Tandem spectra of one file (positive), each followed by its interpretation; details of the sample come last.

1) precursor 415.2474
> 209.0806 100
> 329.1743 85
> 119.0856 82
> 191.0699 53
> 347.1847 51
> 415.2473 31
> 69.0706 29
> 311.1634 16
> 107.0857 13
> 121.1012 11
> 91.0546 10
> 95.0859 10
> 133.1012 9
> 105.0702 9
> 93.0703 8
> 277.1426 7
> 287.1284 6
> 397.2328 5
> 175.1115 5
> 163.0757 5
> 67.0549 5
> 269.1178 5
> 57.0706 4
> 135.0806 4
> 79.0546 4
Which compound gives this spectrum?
Ion formula C25H35O5+; adduct and structure open. Collision energy 27.5.
Peak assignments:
m/z 415.2473 precursor
m/z 347.1847 C20H27O5+ loss of C5H8
m/z 329.1743 C20H25O4+ loss of C5H10O
m/z 311.1634 C20H23O3+ loss of C5H12O2
m/z 287.1284 C17H19O4+ loss of C8H16O
m/z 277.1426 C16H21O4+ loss of C9H14O
m/z 269.1178 C17H17O3+ loss of C8H18O2
m/z 209.0806 C11H13O4+
m/z 191.0699 C11H11O3+
m/z 175.1115 C12H15O+
m/z 163.0757 C10H11O2+
m/z 135.0806 C9H11O+
m/z 133.1012 C10H13+
m/z 121.1012 C9H13+
m/z 119.0856 C9H11+
m/z 107.0857 C8H11+
m/z 105.0702 C8H9+
m/z 95.0859 C7H11+
m/z 93.0703 C7H9+
m/z 91.0546 C7H7+
m/z 79.0546 C6H7+
m/z 69.0706 C5H9+
m/z 67.0549 C5H7+
m/z 57.0706 C4H9+

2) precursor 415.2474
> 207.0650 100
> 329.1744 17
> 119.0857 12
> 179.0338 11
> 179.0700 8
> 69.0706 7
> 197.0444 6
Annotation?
Ion C25H35O5+, likely [M+H]+ of C25H34O5; structure open. Collision energy 27.5.
Peak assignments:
m/z 329.1744 C20H25O4+ loss of C5H10O
m/z 207.0650 C11H11O4+
m/z 197.0444 C9H9O5+
m/z 179.0700 C10H11O3+
m/z 179.0338 C9H7O4+
m/z 119.0857 C9H11+
m/z 69.0706 C5H9+

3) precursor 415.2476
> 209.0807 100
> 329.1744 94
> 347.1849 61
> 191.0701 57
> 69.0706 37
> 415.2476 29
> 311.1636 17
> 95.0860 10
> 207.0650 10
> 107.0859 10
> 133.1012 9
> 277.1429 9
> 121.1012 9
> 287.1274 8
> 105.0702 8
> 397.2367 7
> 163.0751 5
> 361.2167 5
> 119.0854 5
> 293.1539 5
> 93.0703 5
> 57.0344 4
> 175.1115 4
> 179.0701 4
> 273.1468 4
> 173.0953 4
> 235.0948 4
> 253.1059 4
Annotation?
Ion formula C25H35O5+; adduct and structure open. Collision energy 27.5.
Peak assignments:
m/z 415.2476 precursor
m/z 397.2367 C25H33O4+ loss of H2O
m/z 361.2167 C25H29O2+ loss of 3 H2O
m/z 347.1849 C20H27O5+ loss of C5H8
m/z 329.1744 C20H25O4+ loss of C5H10O
m/z 311.1636 C20H23O3+ loss of C5H12O2
m/z 287.1274 C17H19O4+ loss of C8H16O
m/z 277.1429 C16H21O4+ loss of C9H14O
m/z 209.0807 C11H13O4+
m/z 207.0650 C11H11O4+
m/z 191.0701 C11H11O3+
m/z 179.0701 C10H11O3+
m/z 175.1115 C12H15O+
m/z 163.0751 C10H11O2+
m/z 133.1012 C10H13+
m/z 121.1012 C9H13+
m/z 119.0854 C9H11+
m/z 107.0859 C8H11+
m/z 105.0702 C8H9+
m/z 95.0860 C7H11+
m/z 93.0703 C7H9+
m/z 69.0706 C5H9+
m/z 57.0344 C3H5O+

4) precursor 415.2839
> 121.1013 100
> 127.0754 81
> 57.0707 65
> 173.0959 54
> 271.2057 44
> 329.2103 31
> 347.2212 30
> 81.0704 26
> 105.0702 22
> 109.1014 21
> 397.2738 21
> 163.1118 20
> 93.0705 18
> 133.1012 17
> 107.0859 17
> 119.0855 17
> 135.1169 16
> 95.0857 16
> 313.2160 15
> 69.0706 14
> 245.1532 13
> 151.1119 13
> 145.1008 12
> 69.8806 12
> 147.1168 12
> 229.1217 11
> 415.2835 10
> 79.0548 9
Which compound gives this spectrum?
Ion formula C26H39O4+; adduct and structure open. Collision energy 27.5.
Peak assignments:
m/z 415.2835 precursor
m/z 397.2738 C26H37O3+ loss of H2O
m/z 347.2212 C21H31O4+ loss of C5H8
m/z 329.2103 C21H29O3+ loss of C5H10O
m/z 313.2160 C21H29O2+ loss of C5H10O2
m/z 271.2057 C19H27O+ loss of C7H12O3
m/z 245.1532 C16H21O2+ loss of C10H18O2
m/z 229.1217 C15H17O2+ loss of C11H22O2
m/z 173.0959 C12H13O+
m/z 163.1118 C11H15O+
m/z 151.1119 C10H15O+
m/z 147.1168 C11H15+
m/z 145.1008 C11H13+
m/z 135.1169 C10H15+
m/z 133.1012 C10H13+
m/z 127.0754 C7H11O2+
m/z 121.1013 C9H13+
m/z 119.0855 C9H11+
m/z 109.1014 C8H13+
m/z 107.0859 C8H11+
m/z 105.0702 C8H9+
m/z 95.0857 C7H11+
m/z 93.0705 C7H9+
m/z 81.0704 C6H9+
m/z 79.0548 C6H7+
m/z 69.0706 C5H9+
m/z 57.0707 C4H9+
Chance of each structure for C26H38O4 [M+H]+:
CC(C)=CCC12CC3C(CC(C(C)C)C3(C)C)(C(=O)C(C(=O)CC(C)C)=C1O)C2=O, p=0.17
CCC(C)C(=O)C1=C(O)C2(CC=C(C)C)CC3C(CC(C(C)C)C3(C)C)(C1=O)C2=O, p=0.09
something else, p=0.74

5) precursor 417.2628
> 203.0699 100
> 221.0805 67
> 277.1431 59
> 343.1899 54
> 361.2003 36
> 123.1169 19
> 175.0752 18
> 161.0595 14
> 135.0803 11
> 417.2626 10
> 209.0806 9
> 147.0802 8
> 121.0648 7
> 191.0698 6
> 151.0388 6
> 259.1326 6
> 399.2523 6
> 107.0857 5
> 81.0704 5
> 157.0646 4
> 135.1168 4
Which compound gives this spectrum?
Ion formula C25H37O5+; adduct and structure open. Collision energy 27.5.
Peak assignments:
m/z 417.2626 precursor
m/z 399.2523 C25H35O4+ loss of H2O
m/z 361.2003 C21H29O5+ loss of C4H8
m/z 343.1899 C21H27O4+ loss of C4H10O
m/z 277.1431 C16H21O4+ loss of C9H16O
m/z 259.1326 C16H19O3+ loss of C9H18O2
m/z 221.0805 C12H13O4+ loss of C13H24O
m/z 209.0806 C11H13O4+
m/z 203.0699 C12H11O3+
m/z 191.0698 C11H11O3+
m/z 175.0752 C11H11O2+
m/z 161.0595 C10H9O2+
m/z 157.0646 C11H9O+
m/z 151.0388 C8H7O3+
m/z 147.0802 C10H11O+
m/z 135.1168 C10H15+
m/z 135.0803 C9H11O+
m/z 123.1169 C9H15+
m/z 121.0648 C8H9O+
m/z 107.0857 C8H11+
m/z 81.0704 C6H9+

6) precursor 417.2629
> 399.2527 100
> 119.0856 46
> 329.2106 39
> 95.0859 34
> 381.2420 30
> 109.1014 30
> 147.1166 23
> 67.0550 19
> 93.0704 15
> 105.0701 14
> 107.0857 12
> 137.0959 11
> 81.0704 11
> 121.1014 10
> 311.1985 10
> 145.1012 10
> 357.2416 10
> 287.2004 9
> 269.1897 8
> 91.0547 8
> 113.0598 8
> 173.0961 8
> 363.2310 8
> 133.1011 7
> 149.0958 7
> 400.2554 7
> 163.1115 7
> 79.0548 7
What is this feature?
Ion formula C25H37O5+; adduct and structure open. Collision energy 27.5.
Peak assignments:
m/z 399.2527 C25H35O4+ loss of H2O
m/z 381.2420 C25H33O3+ loss of 2 H2O
m/z 363.2310 C25H31O2+ loss of 3 H2O
m/z 357.2416 C23H33O3+ loss of C2H4O2
m/z 329.2106 C21H29O3+ loss of C4H8O2
m/z 287.2004 C19H27O2+ loss of C6H10O3
m/z 269.1897 C19H25O+ loss of C6H12O4
m/z 173.0961 C12H13O+
m/z 163.1115 C11H15O+
m/z 149.0958 C10H13O+
m/z 147.1166 C11H15+
m/z 145.1012 C11H13+
m/z 137.0959 C9H13O+
m/z 133.1011 C10H13+
m/z 121.1014 C9H13+
m/z 119.0856 C9H11+
m/z 113.0598 C6H9O2+
m/z 109.1014 C8H13+
m/z 107.0857 C8H11+
m/z 105.0701 C8H9+
m/z 95.0859 C7H11+
m/z 93.0704 C7H9+
m/z 91.0547 C7H7+
m/z 81.0704 C6H9+
m/z 79.0548 C6H7+
m/z 67.0550 C5H7+

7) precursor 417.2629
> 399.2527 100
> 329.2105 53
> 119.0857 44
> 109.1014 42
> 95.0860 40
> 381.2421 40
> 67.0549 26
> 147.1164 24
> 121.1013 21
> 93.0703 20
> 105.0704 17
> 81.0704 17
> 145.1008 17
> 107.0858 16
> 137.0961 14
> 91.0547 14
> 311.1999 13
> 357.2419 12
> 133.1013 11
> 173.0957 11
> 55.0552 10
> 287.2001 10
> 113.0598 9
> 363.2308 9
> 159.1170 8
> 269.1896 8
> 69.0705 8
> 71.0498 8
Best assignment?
Ion formula C25H37O5+; adduct and structure open. Collision energy 27.5.
Peak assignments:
m/z 399.2527 C25H35O4+ loss of H2O
m/z 381.2421 C25H33O3+ loss of 2 H2O
m/z 363.2308 C25H31O2+ loss of 3 H2O
m/z 357.2419 C23H33O3+ loss of C2H4O2
m/z 329.2105 C21H29O3+ loss of C4H8O2
m/z 311.1999 C21H27O2+ loss of C4H10O3
m/z 287.2001 C19H27O2+ loss of C6H10O3
m/z 269.1896 C19H25O+ loss of C6H12O4
m/z 173.0957 C12H13O+
m/z 159.1170 C12H15+
m/z 147.1164 C11H15+
m/z 145.1008 C11H13+
m/z 137.0961 C9H13O+
m/z 133.1013 C10H13+
m/z 121.1013 C9H13+
m/z 119.0857 C9H11+
m/z 113.0598 C6H9O2+
m/z 109.1014 C8H13+
m/z 107.0858 C8H11+
m/z 105.0704 C8H9+
m/z 95.0860 C7H11+
m/z 93.0703 C7H9+
m/z 91.0547 C7H7+
m/z 81.0704 C6H9+
m/z 71.0498 C4H7O+
m/z 69.0705 C5H9+
m/z 67.0549 C5H7+
m/z 55.0552 C4H7+

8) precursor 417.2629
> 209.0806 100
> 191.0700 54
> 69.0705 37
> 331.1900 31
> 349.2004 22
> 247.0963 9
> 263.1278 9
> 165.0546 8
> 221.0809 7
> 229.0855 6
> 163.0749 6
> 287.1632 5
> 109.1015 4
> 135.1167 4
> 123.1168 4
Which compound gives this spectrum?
Ion formula C25H37O5+; adduct and structure open. Collision energy 27.5.
Peak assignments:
m/z 349.2004 C20H29O5+ loss of C5H8
m/z 331.1900 C20H27O4+ loss of C5H10O
m/z 263.1278 C15H19O4+ loss of C10H18O
m/z 247.0963 C14H15O4+ loss of C11H22O
m/z 229.0855 C14H13O3+ loss of C11H24O2
m/z 221.0809 C12H13O4+ loss of C13H24O
m/z 209.0806 C11H13O4+
m/z 191.0700 C11H11O3+
m/z 165.0546 C9H9O3+
m/z 163.0749 C10H11O2+
m/z 135.1167 C10H15+
m/z 123.1168 C9H15+
m/z 109.1015 C8H13+
m/z 69.0705 C5H9+

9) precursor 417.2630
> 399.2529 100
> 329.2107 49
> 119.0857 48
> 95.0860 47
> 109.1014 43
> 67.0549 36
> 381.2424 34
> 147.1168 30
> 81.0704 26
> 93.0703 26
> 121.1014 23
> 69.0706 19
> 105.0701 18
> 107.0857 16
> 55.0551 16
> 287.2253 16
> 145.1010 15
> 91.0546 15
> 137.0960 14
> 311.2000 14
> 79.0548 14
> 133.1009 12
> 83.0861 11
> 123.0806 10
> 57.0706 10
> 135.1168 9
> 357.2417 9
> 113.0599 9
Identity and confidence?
Ion formula C25H37O5+; adduct and structure open. Collision energy 27.5.
Peak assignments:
m/z 399.2529 C25H35O4+ loss of H2O
m/z 381.2424 C25H33O3+ loss of 2 H2O
m/z 357.2417 C23H33O3+ loss of C2H4O2
m/z 329.2107 C21H29O3+ loss of C4H8O2
m/z 311.2000 C21H27O2+ loss of C4H10O3
m/z 147.1168 C11H15+
m/z 145.1010 C11H13+
m/z 137.0960 C9H13O+
m/z 135.1168 C10H15+
m/z 133.1009 C10H13+
m/z 123.0806 C8H11O+
m/z 121.1014 C9H13+
m/z 119.0857 C9H11+
m/z 113.0599 C6H9O2+
m/z 109.1014 C8H13+
m/z 107.0857 C8H11+
m/z 105.0701 C8H9+
m/z 95.0860 C7H11+
m/z 93.0703 C7H9+
m/z 91.0546 C7H7+
m/z 83.0861 C6H11+
m/z 81.0704 C6H9+
m/z 79.0548 C6H7+
m/z 69.0706 C5H9+
m/z 67.0549 C5H7+
m/z 57.0706 C4H9+
m/z 55.0551 C4H7+

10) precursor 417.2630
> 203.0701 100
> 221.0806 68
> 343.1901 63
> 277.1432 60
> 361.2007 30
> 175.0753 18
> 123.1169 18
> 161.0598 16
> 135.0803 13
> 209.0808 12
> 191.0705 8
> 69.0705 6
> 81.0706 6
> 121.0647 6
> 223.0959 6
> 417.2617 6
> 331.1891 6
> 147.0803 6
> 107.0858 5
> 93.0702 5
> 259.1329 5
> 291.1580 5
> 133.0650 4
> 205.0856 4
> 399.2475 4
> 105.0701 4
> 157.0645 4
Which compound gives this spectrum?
Ion formula C25H37O5+; adduct and structure open. Collision energy 27.5.
Peak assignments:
m/z 417.2617 precursor
m/z 361.2007 C21H29O5+ loss of C4H8
m/z 343.1901 C21H27O4+ loss of C4H10O
m/z 277.1432 C16H21O4+ loss of C9H16O
m/z 259.1329 C16H19O3+ loss of C9H18O2
m/z 223.0959 C12H15O4+ loss of C13H22O
m/z 221.0806 C12H13O4+ loss of C13H24O
m/z 209.0808 C11H13O4+
m/z 205.0856 C12H13O3+
m/z 203.0701 C12H11O3+
m/z 191.0705 C11H11O3+
m/z 175.0753 C11H11O2+
m/z 161.0598 C10H9O2+
m/z 157.0645 C11H9O+
m/z 147.0803 C10H11O+
m/z 135.0803 C9H11O+
m/z 133.0650 C9H9O+
m/z 123.1169 C9H15+
m/z 121.0647 C8H9O+
m/z 107.0858 C8H11+
m/z 105.0701 C8H9+
m/z 93.0702 C7H9+
m/z 81.0706 C6H9+
m/z 69.0705 C5H9+

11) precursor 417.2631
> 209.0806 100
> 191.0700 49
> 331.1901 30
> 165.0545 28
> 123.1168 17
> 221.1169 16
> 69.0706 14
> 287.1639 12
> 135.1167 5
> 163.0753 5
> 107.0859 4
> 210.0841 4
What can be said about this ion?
Ion formula C25H37O5+; adduct and structure open. Collision energy 27.5.
Peak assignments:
m/z 331.1901 C20H27O4+ loss of C5H10O
m/z 287.1639 C18H23O3+ loss of C7H14O2
m/z 221.1169 C13H17O3+ loss of C12H20O2
m/z 209.0806 C11H13O4+
m/z 191.0700 C11H11O3+
m/z 165.0545 C9H9O3+
m/z 163.0753 C10H11O2+
m/z 135.1167 C10H15+
m/z 123.1168 C9H15+
m/z 107.0859 C8H11+
m/z 69.0706 C5H9+

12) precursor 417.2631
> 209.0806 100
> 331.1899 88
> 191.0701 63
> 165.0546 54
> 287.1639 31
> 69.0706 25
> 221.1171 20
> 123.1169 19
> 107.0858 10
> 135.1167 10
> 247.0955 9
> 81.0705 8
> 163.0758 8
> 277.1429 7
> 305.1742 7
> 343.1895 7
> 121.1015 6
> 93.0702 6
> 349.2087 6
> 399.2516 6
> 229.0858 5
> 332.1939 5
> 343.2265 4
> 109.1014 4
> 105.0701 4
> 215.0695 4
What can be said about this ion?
Ion formula C25H37O5+; adduct and structure open. Collision energy 27.5.
Peak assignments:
m/z 343.2265 C22H31O3+ loss of C3H6O2
m/z 343.1895 C21H27O4+ loss of C4H10O
m/z 331.1899 C20H27O4+ loss of C5H10O
m/z 305.1742 C18H25O4+ loss of C7H12O
m/z 287.1639 C18H23O3+ loss of C7H14O2
m/z 277.1429 C16H21O4+ loss of C9H16O
m/z 229.0858 C14H13O3+ loss of C11H24O2
m/z 221.1171 C13H17O3+ loss of C12H20O2
m/z 209.0806 C11H13O4+
m/z 191.0701 C11H11O3+
m/z 165.0546 C9H9O3+
m/z 163.0758 C10H11O2+
m/z 135.1167 C10H15+
m/z 123.1169 C9H15+
m/z 121.1015 C9H13+
m/z 109.1014 C8H13+
m/z 107.0858 C8H11+
m/z 105.0701 C8H9+
m/z 93.0702 C7H9+
m/z 81.0705 C6H9+
m/z 69.0706 C5H9+

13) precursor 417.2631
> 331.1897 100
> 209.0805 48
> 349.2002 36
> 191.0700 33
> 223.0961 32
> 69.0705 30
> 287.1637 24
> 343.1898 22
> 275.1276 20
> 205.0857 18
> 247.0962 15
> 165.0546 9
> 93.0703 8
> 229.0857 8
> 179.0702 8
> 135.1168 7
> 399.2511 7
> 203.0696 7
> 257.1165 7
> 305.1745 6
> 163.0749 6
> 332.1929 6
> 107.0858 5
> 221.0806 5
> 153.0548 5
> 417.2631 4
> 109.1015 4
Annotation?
Ion formula C25H37O5+; adduct and structure open. Collision energy 27.5.
Peak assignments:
m/z 417.2631 precursor
m/z 349.2002 C20H29O5+ loss of C5H8
m/z 343.1898 C21H27O4+ loss of C4H10O
m/z 331.1897 C20H27O4+ loss of C5H10O
m/z 305.1745 C18H25O4+ loss of C7H12O
m/z 287.1637 C18H23O3+ loss of C7H14O2
m/z 275.1276 C16H19O4+ loss of C9H18O
m/z 257.1165 C16H17O3+ loss of C9H20O2
m/z 247.0962 C14H15O4+ loss of C11H22O
m/z 229.0857 C14H13O3+ loss of C11H24O2
m/z 223.0961 C12H15O4+ loss of C13H22O
m/z 221.0806 C12H13O4+ loss of C13H24O
m/z 209.0805 C11H13O4+
m/z 205.0857 C12H13O3+
m/z 203.0696 C12H11O3+
m/z 191.0700 C11H11O3+
m/z 179.0702 C10H11O3+
m/z 165.0546 C9H9O3+
m/z 163.0749 C10H11O2+
m/z 153.0548 C8H9O3+
m/z 135.1168 C10H15+
m/z 109.1015 C8H13+
m/z 107.0858 C8H11+
m/z 93.0703 C7H9+
m/z 69.0705 C5H9+

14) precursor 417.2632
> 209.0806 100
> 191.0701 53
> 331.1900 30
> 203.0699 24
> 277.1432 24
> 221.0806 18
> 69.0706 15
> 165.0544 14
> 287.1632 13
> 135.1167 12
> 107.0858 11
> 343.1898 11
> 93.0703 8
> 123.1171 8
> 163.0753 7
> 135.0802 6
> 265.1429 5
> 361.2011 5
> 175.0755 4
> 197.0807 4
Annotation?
Ion formula C25H37O5+; adduct and structure open. Collision energy 27.5.
Peak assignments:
m/z 361.2011 C21H29O5+ loss of C4H8
m/z 343.1898 C21H27O4+ loss of C4H10O
m/z 331.1900 C20H27O4+ loss of C5H10O
m/z 277.1432 C16H21O4+ loss of C9H16O
m/z 265.1429 C15H21O4+ loss of C10H16O
m/z 221.0806 C12H13O4+ loss of C13H24O
m/z 209.0806 C11H13O4+
m/z 203.0699 C12H11O3+
m/z 197.0807 C10H13O4+
m/z 191.0701 C11H11O3+
m/z 175.0755 C11H11O2+
m/z 165.0544 C9H9O3+
m/z 163.0753 C10H11O2+
m/z 135.1167 C10H15+
m/z 135.0802 C9H11O+
m/z 123.1171 C9H15+
m/z 107.0858 C8H11+
m/z 93.0703 C7H9+
m/z 69.0706 C5H9+

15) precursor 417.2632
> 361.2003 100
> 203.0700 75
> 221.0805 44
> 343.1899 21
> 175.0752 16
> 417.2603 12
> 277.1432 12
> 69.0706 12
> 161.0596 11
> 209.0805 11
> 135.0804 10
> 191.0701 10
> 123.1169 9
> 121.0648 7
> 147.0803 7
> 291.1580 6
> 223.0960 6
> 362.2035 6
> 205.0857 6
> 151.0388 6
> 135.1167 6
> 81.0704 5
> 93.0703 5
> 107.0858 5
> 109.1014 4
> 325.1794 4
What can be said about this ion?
Ion formula C25H37O5+; adduct and structure open. Collision energy 27.5.
Peak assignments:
m/z 417.2603 precursor
m/z 361.2003 C21H29O5+ loss of C4H8
m/z 343.1899 C21H27O4+ loss of C4H10O
m/z 277.1432 C16H21O4+ loss of C9H16O
m/z 223.0960 C12H15O4+ loss of C13H22O
m/z 221.0805 C12H13O4+ loss of C13H24O
m/z 209.0805 C11H13O4+
m/z 205.0857 C12H13O3+
m/z 203.0700 C12H11O3+
m/z 191.0701 C11H11O3+
m/z 175.0752 C11H11O2+
m/z 161.0596 C10H9O2+
m/z 151.0388 C8H7O3+
m/z 147.0803 C10H11O+
m/z 135.1167 C10H15+
m/z 135.0804 C9H11O+
m/z 123.1169 C9H15+
m/z 121.0648 C8H9O+
m/z 109.1014 C8H13+
m/z 107.0858 C8H11+
m/z 93.0703 C7H9+
m/z 81.0704 C6H9+
m/z 69.0706 C5H9+

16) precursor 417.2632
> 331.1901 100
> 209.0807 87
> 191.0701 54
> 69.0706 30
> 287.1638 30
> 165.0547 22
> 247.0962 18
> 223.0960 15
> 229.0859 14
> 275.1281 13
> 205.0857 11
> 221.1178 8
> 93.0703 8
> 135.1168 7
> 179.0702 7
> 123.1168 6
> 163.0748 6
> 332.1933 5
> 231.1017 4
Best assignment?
Ion formula C25H37O5+; adduct and structure open. Collision energy 27.5.
Peak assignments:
m/z 331.1901 C20H27O4+ loss of C5H10O
m/z 287.1638 C18H23O3+ loss of C7H14O2
m/z 275.1281 C16H19O4+ loss of C9H18O
m/z 247.0962 C14H15O4+ loss of C11H22O
m/z 231.1017 C14H15O3+ loss of C11H22O2
m/z 229.0859 C14H13O3+ loss of C11H24O2
m/z 223.0960 C12H15O4+ loss of C13H22O
m/z 221.1178 C13H17O3+ loss of C12H20O2
m/z 209.0807 C11H13O4+
m/z 205.0857 C12H13O3+
m/z 191.0701 C11H11O3+
m/z 179.0702 C10H11O3+
m/z 165.0547 C9H9O3+
m/z 163.0748 C10H11O2+
m/z 135.1168 C10H15+
m/z 123.1168 C9H15+
m/z 93.0703 C7H9+
m/z 69.0706 C5H9+

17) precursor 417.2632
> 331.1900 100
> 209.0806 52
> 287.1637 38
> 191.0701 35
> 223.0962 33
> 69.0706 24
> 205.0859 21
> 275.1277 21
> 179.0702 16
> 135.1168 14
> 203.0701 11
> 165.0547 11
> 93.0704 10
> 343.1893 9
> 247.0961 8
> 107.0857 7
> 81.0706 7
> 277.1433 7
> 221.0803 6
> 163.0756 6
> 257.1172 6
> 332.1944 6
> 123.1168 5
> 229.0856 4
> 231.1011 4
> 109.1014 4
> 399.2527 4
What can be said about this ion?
Ion formula C25H37O5+; adduct and structure open. Collision energy 27.5.
Peak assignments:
m/z 399.2527 C25H35O4+ loss of H2O
m/z 331.1900 C20H27O4+ loss of C5H10O
m/z 287.1637 C18H23O3+ loss of C7H14O2
m/z 277.1433 C16H21O4+ loss of C9H16O
m/z 275.1277 C16H19O4+ loss of C9H18O
m/z 257.1172 C16H17O3+ loss of C9H20O2
m/z 247.0961 C14H15O4+ loss of C11H22O
m/z 231.1011 C14H15O3+ loss of C11H22O2
m/z 229.0856 C14H13O3+ loss of C11H24O2
m/z 223.0962 C12H15O4+ loss of C13H22O
m/z 221.0803 C12H13O4+ loss of C13H24O
m/z 209.0806 C11H13O4+
m/z 205.0859 C12H13O3+
m/z 203.0701 C12H11O3+
m/z 191.0701 C11H11O3+
m/z 179.0702 C10H11O3+
m/z 165.0547 C9H9O3+
m/z 163.0756 C10H11O2+
m/z 135.1168 C10H15+
m/z 123.1168 C9H15+
m/z 109.1014 C8H13+
m/z 107.0857 C8H11+
m/z 93.0704 C7H9+
m/z 81.0706 C6H9+
m/z 69.0706 C5H9+

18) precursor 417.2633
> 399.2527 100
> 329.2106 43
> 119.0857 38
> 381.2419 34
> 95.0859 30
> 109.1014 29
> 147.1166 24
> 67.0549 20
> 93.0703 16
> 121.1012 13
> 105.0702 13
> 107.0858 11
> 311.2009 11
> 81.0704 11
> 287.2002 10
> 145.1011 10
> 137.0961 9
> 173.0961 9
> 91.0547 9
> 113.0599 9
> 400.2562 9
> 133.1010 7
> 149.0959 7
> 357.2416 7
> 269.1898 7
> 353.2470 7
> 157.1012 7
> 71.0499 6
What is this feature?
Ion formula C25H37O5+; adduct and structure open. Collision energy 27.5.
Peak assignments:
m/z 399.2527 C25H35O4+ loss of H2O
m/z 381.2419 C25H33O3+ loss of 2 H2O
m/z 357.2416 C23H33O3+ loss of C2H4O2
m/z 353.2470 C24H33O2+ loss of CH2O2 + H2O
m/z 329.2106 C21H29O3+ loss of C4H8O2
m/z 311.2009 C21H27O2+ loss of C4H10O3
m/z 287.2002 C19H27O2+ loss of C6H10O3
m/z 269.1898 C19H25O+ loss of C6H12O4
m/z 173.0961 C12H13O+
m/z 157.1012 C12H13+
m/z 149.0959 C10H13O+
m/z 147.1166 C11H15+
m/z 145.1011 C11H13+
m/z 137.0961 C9H13O+
m/z 133.1010 C10H13+
m/z 121.1012 C9H13+
m/z 119.0857 C9H11+
m/z 113.0599 C6H9O2+
m/z 109.1014 C8H13+
m/z 107.0858 C8H11+
m/z 105.0702 C8H9+
m/z 95.0859 C7H11+
m/z 93.0703 C7H9+
m/z 91.0547 C7H7+
m/z 81.0704 C6H9+
m/z 71.0499 C4H7O+
m/z 67.0549 C5H7+

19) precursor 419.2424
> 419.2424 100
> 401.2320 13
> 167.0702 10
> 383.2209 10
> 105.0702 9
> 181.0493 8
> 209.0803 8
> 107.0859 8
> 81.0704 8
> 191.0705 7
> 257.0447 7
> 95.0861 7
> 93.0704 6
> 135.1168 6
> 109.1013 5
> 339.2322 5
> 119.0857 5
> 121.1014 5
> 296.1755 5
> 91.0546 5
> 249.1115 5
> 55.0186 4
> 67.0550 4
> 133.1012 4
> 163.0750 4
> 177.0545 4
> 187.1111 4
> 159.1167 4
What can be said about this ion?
Ion formula C24H35O6+; adduct and structure open. Collision energy 27.5.
Peak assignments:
m/z 419.2424 precursor
m/z 401.2320 C24H33O5+ loss of H2O
m/z 383.2209 C24H31O4+ loss of 2 H2O
m/z 339.2322 C23H31O2+ loss of CH4O4
m/z 249.1115 C14H17O4+ loss of C10H18O2
m/z 209.0803 C11H13O4+
m/z 191.0705 C11H11O3+
m/z 187.1111 C13H15O+
m/z 181.0493 C9H9O4+
m/z 177.0545 C10H9O3+
m/z 167.0702 C9H11O3+
m/z 163.0750 C10H11O2+
m/z 159.1167 C12H15+
m/z 135.1168 C10H15+
m/z 133.1012 C10H13+
m/z 121.1014 C9H13+
m/z 119.0857 C9H11+
m/z 109.1013 C8H13+
m/z 107.0859 C8H11+
m/z 105.0702 C8H9+
m/z 95.0861 C7H11+
m/z 93.0704 C7H9+
m/z 91.0546 C7H7+
m/z 81.0704 C6H9+
m/z 67.0550 C5H7+
m/z 55.0186 C3H3O+

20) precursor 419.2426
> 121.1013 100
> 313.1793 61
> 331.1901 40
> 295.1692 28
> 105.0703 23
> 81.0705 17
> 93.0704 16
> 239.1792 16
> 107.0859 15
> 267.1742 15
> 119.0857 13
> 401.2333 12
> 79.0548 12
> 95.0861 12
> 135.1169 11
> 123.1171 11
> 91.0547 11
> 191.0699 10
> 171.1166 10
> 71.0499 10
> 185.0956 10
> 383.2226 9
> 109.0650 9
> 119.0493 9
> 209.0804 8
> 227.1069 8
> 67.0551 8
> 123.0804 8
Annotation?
Ion formula C24H35O6+; adduct and structure open. Collision energy 27.5.
Peak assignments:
m/z 401.2333 C24H33O5+ loss of H2O
m/z 383.2226 C24H31O4+ loss of 2 H2O
m/z 331.1901 C20H27O4+ loss of C4H8O2
m/z 313.1793 C20H25O3+ loss of C4H10O3
m/z 267.1742 C19H23O+ loss of C5H12O5
m/z 239.1792 C18H23+ loss of C6H12O6
m/z 227.1069 C15H15O2+ loss of C9H20O4
m/z 209.0804 C11H13O4+
m/z 191.0699 C11H11O3+
m/z 185.0956 C13H13O+
m/z 171.1166 C13H15+
m/z 135.1169 C10H15+
m/z 123.1171 C9H15+
m/z 123.0804 C8H11O+
m/z 121.1013 C9H13+
m/z 119.0857 C9H11+
m/z 119.0493 C8H7O+
m/z 109.0650 C7H9O+
m/z 107.0859 C8H11+
m/z 105.0703 C8H9+
m/z 95.0861 C7H11+
m/z 93.0704 C7H9+
m/z 91.0547 C7H7+
m/z 81.0705 C6H9+
m/z 79.0548 C6H7+
m/z 71.0499 C4H7O+
m/z 67.0551 C5H7+

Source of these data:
Organism listed for the study: Hypericum longistylum
Mass spectrometer: Q Exactive
Dataset: Reference metabolome of Hypericum longistylum, several tissues, redundant spectra removed
